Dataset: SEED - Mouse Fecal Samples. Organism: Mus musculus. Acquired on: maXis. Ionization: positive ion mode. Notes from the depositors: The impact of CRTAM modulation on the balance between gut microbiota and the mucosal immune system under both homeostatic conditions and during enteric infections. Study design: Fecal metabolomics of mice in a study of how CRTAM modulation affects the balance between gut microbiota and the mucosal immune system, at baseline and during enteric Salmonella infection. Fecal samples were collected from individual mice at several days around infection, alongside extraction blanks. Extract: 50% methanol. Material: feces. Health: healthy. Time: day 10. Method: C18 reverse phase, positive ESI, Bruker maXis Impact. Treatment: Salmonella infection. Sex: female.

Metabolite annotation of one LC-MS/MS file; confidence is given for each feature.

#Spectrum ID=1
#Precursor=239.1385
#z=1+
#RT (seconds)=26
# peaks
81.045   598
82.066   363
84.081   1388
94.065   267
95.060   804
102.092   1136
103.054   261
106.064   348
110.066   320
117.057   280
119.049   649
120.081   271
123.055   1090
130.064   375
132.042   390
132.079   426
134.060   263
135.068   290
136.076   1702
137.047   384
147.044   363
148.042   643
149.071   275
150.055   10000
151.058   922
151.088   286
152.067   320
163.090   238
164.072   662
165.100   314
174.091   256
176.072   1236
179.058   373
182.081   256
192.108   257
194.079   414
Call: Ion C12H19N2O3+, likely [M+H]+ of C12H18N2O3; structure open.
Fragment ions: 150.055 C8H8NO2+ | 136.076 C8H10NO+ | 123.055 C6H7N2O+ | 119.049 C8H7O+ | 102.092 C5H12NO+ | 95.060 C5H7N2+ | 84.081 C5H10N+ | 81.045 C4H5N2+

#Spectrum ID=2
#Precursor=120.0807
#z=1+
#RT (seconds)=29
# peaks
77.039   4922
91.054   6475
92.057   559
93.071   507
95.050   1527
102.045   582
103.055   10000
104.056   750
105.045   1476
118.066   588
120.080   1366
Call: The ion is C8H10N+.
Fragment ions: 120.080 precursor | 103.055 C8H7+ | 93.071 C7H9+ | 91.054 C7H7+ | 77.039 C6H5+

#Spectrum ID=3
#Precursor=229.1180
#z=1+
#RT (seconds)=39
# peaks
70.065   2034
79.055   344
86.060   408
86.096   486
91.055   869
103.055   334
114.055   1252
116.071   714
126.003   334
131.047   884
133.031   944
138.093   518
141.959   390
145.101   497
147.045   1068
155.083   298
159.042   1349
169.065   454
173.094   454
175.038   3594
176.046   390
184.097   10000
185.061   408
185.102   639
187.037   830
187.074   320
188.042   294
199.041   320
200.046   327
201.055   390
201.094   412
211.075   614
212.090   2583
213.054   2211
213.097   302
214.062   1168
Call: Ion C10H17N2O4+, likely [M+H]+ of C10H16N2O4; structure open.
Structure candidates for C10H16N2O4 [M+H]+, most likely first: NC(=O)CCCC(=O)N1CCCC1C(=O)O (in silico) (22%) | CC(CC(N)=O)C(=O)N1CCCC1C(=O)O (4%) | something else (74%)
Fragment ions: 184.097 C9H14NO3+ | 147.045 C9H7O2+ | 116.071 C5H10NO2+ | 114.055 C5H8NO2+ | 86.096 C5H12N+ | 86.060 C4H8NO+ | 70.065 C4H8N+

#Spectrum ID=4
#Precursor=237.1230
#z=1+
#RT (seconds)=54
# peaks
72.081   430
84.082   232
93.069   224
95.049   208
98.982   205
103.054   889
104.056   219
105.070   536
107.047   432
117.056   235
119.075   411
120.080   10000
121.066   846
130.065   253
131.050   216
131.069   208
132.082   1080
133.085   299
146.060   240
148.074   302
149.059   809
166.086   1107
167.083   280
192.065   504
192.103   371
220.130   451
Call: Ion C12H17N2O3+, likely [M+H]+ of C12H16N2O3; structure open.
Structure candidates for C12H16N2O3 [M+H]+, most likely first: 2-(ethylcarbamoylamino)-3-phenylpropanoic acid, CCNC(=O)NC(Cc1ccccc1)C(=O)O (14%) | Ala-phe, CC(N)C(=O)NC(Cc1ccccc1)C(=O)O (11%) | beta-Ala-Phe, NCCC(=O)NC(Cc1ccccc1)C(=O)O (5%) | something else (70%)
Fragment ions: 192.065 C10H10NO3+ | 166.086 C9H12NO2+ | 149.059 C9H9O2+ | 120.080 C8H10N+ | 105.070 C8H9+ | 103.054 C8H7+ | 72.081 C4H10N+

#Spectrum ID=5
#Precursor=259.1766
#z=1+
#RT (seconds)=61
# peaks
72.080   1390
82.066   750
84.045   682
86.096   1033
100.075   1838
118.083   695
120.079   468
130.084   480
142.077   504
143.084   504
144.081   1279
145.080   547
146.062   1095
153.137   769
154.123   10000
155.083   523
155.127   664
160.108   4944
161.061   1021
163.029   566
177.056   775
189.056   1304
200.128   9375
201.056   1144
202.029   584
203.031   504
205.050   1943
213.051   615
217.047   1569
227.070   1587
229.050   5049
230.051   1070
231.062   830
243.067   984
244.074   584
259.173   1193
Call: Ion C11H23N4O3+, likely [M+H]+ of C11H22N4O3; structure open.
Structure candidates for C11H22N4O3 [M+H]+, most likely first: CC(C)C(NC(=O)CCCCN=C(N)N)C(=O)O (in silico) (15%) | something else (85%)
Fragment ions: 259.173 precursor | 200.128 C10H18NO3+ | 160.108 C6H14N3O2+ | 154.123 C9H16NO+ | 144.081 C10H10N+ | 100.075 C5H10NO+ | 86.096 C5H12N+ | 84.045 C4H6NO+ | 82.066 C5H8N+ | 72.080 C4H10N+

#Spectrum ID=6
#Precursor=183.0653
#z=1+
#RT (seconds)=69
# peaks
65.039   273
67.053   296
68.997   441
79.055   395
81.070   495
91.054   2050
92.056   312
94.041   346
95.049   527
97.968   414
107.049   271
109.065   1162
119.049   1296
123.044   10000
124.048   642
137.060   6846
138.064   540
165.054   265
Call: Ion C9H11O4+, likely [M+H]+ of C9H10O4; structure open.
Structure candidates for C9H10O4 [M+H]+, most likely first: 3,5-Dihydroxyphenylpropionoic acid, O=C(O)CCc1cc(O)cc(O)c1 (29%) | O=C(O)CCC1=CC(=O)C(O)C=C1 (in silico) (3%) | Hydroxyphenyllactic acid, O=C(O)C(O)Cc1ccc(O)cc1 (3%) | something else (65%)
Fragment ions: 137.060 C8H9O2+ | 123.044 C7H7O2+ | 119.049 C8H7O+ | 109.065 C7H9O+ | 95.049 C6H7O+ | 91.054 C7H7+ | 81.070 C6H9+ | 68.997 C3HO2+

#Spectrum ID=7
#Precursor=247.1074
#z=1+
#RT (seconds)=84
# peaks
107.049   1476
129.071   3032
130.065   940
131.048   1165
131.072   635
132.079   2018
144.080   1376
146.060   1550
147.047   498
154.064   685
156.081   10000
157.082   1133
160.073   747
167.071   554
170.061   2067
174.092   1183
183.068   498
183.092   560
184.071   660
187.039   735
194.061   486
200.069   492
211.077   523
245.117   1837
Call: Ion C13H15N2O3+, likely [M+H]+ of C13H14N2O3; structure open.
Structure candidates for C13H14N2O3 [M+H]+, most likely first: O=C(O)C1Cc2c([nH]c3ccccc23)C(CO)N1 (38%) | 3-(2-acetyl-1H-indol-3-yl)-2-aminopropanoic acid, CC(=O)c1[nH]c2ccccc2c1CC(N)C(=O)O (4%) | 3-(3-acetylindol-3-yl)-2-aminopropanoic acid, CC(=O)C1(CC(N)C(=O)O)C=Nc2ccccc21 (3%) | something else (55%)
Fragment ions: 194.061 C13H8NO+ | 187.039 C11H7O3+ | 183.092 C12H11N2+ | 174.092 C11H12NO+ | 170.061 C11H8NO+ | 167.071 C9H11O3+ | 156.081 C11H10N+ | 154.064 C11H8N+ | 146.060 C9H8NO+ | 144.080 C10H10N+ | 130.065 C9H8N+ | 129.071 C10H9+ | 107.049 C7H7O+

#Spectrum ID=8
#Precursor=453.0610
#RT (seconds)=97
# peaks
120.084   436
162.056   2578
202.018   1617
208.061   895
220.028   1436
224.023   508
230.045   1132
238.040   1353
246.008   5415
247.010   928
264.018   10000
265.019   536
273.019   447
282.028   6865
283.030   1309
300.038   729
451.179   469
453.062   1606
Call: No annotation.

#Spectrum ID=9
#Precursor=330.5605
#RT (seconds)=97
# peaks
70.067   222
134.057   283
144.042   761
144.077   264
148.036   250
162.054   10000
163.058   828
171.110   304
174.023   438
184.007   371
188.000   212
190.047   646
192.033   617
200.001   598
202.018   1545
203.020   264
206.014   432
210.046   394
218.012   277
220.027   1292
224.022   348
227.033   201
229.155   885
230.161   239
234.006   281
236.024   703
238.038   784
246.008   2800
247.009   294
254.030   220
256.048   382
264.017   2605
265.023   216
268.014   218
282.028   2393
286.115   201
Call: No confident match or formula.

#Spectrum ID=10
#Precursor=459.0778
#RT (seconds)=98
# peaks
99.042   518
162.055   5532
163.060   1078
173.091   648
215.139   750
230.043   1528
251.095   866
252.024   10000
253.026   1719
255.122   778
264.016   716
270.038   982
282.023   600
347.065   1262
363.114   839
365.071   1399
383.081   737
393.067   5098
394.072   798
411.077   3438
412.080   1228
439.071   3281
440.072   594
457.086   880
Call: No annotation.

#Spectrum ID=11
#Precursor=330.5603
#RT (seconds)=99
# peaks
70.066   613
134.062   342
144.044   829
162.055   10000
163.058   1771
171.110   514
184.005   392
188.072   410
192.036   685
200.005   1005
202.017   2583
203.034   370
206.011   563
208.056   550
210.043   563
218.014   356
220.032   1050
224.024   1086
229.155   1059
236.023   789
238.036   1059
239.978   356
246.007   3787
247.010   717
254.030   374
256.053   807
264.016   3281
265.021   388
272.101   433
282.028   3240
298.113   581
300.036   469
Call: No confident match or formula.

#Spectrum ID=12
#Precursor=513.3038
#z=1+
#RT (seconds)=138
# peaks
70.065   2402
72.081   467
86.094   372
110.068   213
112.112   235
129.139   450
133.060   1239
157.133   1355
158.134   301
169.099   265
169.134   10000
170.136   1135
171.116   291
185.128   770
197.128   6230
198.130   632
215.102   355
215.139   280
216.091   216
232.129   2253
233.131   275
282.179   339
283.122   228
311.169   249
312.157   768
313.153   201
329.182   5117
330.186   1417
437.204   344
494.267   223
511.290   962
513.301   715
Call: Ion C23H41N6O7+, likely [M+H]+ of C23H40N6O7; structure open.
Structure candidates for C23H40N6O7 [M+H]+, most likely first: CCC(C)C(NC(=O)C(C)N)C(=O)N1CCCC1C(=O)NC(C(=O)NC(CC(N)=O)C(=O)O)C(C)C (in silico) (8%) | CC(C)CC(NC(=O)C(C)N)C(=O)N1CCCC1C(=O)NC(C(=O)NC(CC(N)=O)C(=O)O)C(C)C (in silico) (4%) | something else (88%)
Fragment ions: 513.301 precursor | 329.182 C14H25N4O5+ | 232.129 C9H18N3O4+ | 197.128 C10H17N2O2+ | 185.128 C9H17N2O2+ | 169.134 C9H17N2O+ | 157.133 C8H17N2O+ | 133.060 C4H9N2O3+ | 129.139 C7H17N2+ | 72.081 C4H10N+ | 70.065 C4H8N+

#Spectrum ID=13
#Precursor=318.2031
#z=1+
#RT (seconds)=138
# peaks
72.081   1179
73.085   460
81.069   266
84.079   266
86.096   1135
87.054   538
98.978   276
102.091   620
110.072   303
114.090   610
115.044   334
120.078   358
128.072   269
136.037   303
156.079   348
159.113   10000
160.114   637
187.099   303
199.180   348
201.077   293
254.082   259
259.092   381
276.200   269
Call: Ion C14H28N3O5+, likely [M+H]+ of C14H27N3O5; structure open.
Structure candidates for C14H27N3O5 [M+H]+, most likely first: Ser-Val-Leu, CC(C)CC(NC(=O)C(NC(=O)C(N)CO)C(C)C)C(=O)O (14%) | Ser-Val-Ile, CCC(C)C(NC(=O)C(NC(=O)C(N)CO)C(C)C)C(=O)O (7%) | something else (79%)
Fragment ions: 159.113 C7H15N2O2+ | 102.091 C5H12NO+ | 86.096 C5H12N+ | 72.081 C4H10N+

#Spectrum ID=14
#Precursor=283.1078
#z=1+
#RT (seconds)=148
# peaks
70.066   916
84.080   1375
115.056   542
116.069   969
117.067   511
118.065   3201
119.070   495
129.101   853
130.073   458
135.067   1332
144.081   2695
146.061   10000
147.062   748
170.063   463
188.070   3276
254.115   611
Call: The ion is C16H15N2O3+.
Structure candidates for C16H15N2O3 [M]+, most likely first: O=C(O)C(Cc1c[nH]c2ccccc12)[n+]1cccc(O)c1 (in silico) (23%) | something else (77%)
Fragment ions: 188.070 C11H10NO2+ | 146.061 C9H8NO+ | 144.081 C10H10N+ | 135.067 C8H9NO+• | 118.065 C8H8N+ | 117.067 C4H9N2O2+ | 70.066 C4H8N+

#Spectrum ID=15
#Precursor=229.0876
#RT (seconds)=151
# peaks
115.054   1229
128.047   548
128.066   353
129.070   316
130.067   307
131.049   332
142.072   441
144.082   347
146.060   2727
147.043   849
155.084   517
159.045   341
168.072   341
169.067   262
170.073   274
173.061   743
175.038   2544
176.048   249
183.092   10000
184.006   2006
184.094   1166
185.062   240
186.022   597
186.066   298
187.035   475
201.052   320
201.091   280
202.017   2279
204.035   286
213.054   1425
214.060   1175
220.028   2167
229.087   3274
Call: Unknown.

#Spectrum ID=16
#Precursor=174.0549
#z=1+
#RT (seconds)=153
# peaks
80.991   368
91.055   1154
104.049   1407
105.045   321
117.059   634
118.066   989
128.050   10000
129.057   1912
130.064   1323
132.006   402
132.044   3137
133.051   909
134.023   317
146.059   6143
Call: The ion is C10H8NO2+. Likely class: Indoles and derivatives.
Structure candidates for C10H9NO3 [M+H-H2O]+, most likely first: (2-oxo-2,3-dihydro-1H-indol-3-yl)acetic acid, O=C(O)CC1C(O)=Nc2ccccc21 (30%) | something else (70%)
Fragment ions: 146.059 C9H8NO+ | 132.044 C8H6NO+ | 130.064 C9H8N+ | 129.057 C9H7N+• | 128.050 C9H6N+ | 104.049 C7H6N+

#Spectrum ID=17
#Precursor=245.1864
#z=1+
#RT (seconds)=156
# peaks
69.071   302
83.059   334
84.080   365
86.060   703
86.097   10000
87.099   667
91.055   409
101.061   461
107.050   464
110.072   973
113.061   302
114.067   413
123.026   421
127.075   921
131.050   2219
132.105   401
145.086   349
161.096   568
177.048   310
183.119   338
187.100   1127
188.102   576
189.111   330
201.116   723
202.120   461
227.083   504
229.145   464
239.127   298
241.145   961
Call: Ion C12H25N2O3+, likely [M+H]+ of C12H24N2O3; structure open. Likely class: Carboxylic acids and derivatives.
Structure candidates for C12H24N2O3 [M+H]+, most likely first: Leucylleucine, CC(C)CC(N)C(=O)NC(CC(C)C)C(=O)O (20%) | H-Leu-Ile-OH, CCC(C)C(NC(=O)C(N)CC(C)C)C(=O)O (8%) | something else (72%)
Fragment ions: 131.050 C9H7O+ | 127.075 C7H11O2+ | 91.055 C7H7+ | 86.097 C5H12N+ | 86.060 C4H8NO+

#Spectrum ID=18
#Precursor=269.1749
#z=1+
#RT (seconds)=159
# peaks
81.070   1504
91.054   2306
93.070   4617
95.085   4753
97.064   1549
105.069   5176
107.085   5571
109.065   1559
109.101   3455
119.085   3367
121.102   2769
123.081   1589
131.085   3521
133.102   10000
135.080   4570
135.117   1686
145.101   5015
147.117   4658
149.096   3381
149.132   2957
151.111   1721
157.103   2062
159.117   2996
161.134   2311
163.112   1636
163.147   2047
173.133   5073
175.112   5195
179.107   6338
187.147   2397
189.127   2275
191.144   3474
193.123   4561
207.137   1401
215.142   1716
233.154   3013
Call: The ion is C15H25O4+. Likely class: Prenol lipids.
Structure candidates for C15H24O4 [M+H]+, most likely first: Deoxydihydro-artemisinin, CC1CCC2C(C)C(O)OC3OC4(C)CCC1C32O4 (6%) | CC1CCC2C(C)COC3OC4(C)CCC1C32OO4 (4%) | something else (90%)
Fragment ions: 233.154 C15H21O2+ | 193.123 C12H17O2+ | 191.144 C13H19O+ | 189.127 C13H17O+ | 187.147 C14H19+ | 179.107 C11H15O2+ | 175.112 C12H15O+ | 173.133 C13H17+ | 163.147 C12H19+ | 163.112 C11H15O+ | 159.117 C12H15+ | 151.111 C10H15O+ | 149.132 C11H17+ | 149.096 C10H13O+ | 147.117 C11H15+ | 145.101 C11H13+ | 135.117 C10H15+ | 135.080 C9H11O+ | 133.102 C10H13+ | 131.085 C10H11+ | 123.081 C8H11O+ | 121.102 C9H13+ | 119.085 C9H11+ | 109.101 C8H13+ | 109.065 C7H9O+ | 107.085 C8H11+ | 105.069 C8H9+ | 97.064 C6H9O+ | 95.085 C7H11+ | 93.070 C7H9+ | 91.054 C7H7+ | 81.070 C6H9+
